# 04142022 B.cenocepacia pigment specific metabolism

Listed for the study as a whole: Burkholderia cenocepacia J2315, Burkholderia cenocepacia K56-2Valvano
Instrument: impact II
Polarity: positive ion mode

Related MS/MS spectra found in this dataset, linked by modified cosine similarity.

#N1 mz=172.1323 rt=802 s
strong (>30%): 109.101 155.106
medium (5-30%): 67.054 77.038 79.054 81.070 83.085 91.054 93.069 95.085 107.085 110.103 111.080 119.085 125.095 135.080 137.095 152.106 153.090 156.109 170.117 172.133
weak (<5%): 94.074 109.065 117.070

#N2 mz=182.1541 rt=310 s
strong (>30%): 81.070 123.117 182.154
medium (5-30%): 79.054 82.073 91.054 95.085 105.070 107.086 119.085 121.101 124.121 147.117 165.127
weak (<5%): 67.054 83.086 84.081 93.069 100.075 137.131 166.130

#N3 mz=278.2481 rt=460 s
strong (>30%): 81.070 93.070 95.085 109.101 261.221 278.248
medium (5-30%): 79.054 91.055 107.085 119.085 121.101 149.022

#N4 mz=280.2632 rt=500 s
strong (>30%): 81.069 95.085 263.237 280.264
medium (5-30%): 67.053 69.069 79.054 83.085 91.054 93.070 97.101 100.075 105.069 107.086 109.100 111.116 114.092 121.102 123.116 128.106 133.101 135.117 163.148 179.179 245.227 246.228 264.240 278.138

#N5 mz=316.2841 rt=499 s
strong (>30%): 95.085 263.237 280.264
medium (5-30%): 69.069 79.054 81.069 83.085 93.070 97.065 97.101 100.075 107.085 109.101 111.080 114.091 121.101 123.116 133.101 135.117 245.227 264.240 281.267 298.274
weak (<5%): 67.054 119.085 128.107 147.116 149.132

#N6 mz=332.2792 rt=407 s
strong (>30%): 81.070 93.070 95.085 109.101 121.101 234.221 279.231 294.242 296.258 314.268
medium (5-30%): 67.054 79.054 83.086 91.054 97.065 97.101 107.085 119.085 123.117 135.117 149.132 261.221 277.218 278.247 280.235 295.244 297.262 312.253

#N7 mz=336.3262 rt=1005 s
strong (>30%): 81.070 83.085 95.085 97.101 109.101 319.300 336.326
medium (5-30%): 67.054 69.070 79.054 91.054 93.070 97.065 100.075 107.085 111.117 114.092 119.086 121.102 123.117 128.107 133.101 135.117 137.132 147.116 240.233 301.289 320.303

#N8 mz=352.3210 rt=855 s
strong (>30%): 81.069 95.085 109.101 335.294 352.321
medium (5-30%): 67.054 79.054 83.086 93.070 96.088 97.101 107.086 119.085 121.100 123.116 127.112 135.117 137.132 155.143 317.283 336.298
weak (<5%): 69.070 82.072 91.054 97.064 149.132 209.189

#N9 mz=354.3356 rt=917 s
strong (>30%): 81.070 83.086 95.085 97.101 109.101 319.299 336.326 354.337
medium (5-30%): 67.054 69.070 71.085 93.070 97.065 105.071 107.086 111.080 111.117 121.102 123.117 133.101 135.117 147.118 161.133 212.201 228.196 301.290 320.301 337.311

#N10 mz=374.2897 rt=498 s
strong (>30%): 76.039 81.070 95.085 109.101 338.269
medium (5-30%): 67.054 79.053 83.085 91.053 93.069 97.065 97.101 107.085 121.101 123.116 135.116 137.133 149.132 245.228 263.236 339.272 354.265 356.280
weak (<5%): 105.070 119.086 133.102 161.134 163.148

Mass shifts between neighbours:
N7 vs N4: delta m/z 56.063, +C4H8
N8 vs N7: delta m/z 15.995, +O
N9 vs N7: delta m/z 18.009, +H2O
N5 vs N4: delta m/z 36.021, +H4O2
N8 vs N3: delta m/z 74.073, +C4H10O
N8 vs N2: delta m/z 170.167, +C11H22O
N8 vs N1: delta m/z 180.189, +C13H24
N10 vs N5: delta m/z 58.006, +C2H2O2
N6 vs N5: delta m/z 15.995, +O

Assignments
N7: Ion C22H42NO+, likely [M+H]+ of C22H41NO; structure open.
N4: The ion is C18H34NO+. Likely class: Fatty Acyls. May be an in-source fragment of N5.
N8: The ion is C22H42NO2+.
N9: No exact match. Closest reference: FA 22:1 amide ([M+H]+ 338.3417), shifted by +15.9949 (+O). (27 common, 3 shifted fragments) Likely C22H43NO2, observed as [M+H]+. The scaffold is a hypothesis.
N5: Peaks explained: 280.264 C18H34NO+, 263.237 C18H31O+, 95.085 C7H11+. Ion C18H38NO3+, likely [M+H]+ of C18H37NO3; structure open.
N3: The ion is C18H32NO+.
N2: The ion is C11H20NO+.
N1: The ion is C9H18NO2+.
N10: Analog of glycodeoxycholic acid (CC(CCC(=O)NCC(=O)O)C1CCC2C3CCC4CC(O)CCC4(C)C3CC(O)C12C); mass difference -76.0313, -C6H4. 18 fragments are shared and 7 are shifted. Ion C20H40NO5+, neutral C20H39NO5. The link is tentative.
N6: The ion is C18H38NO4+.
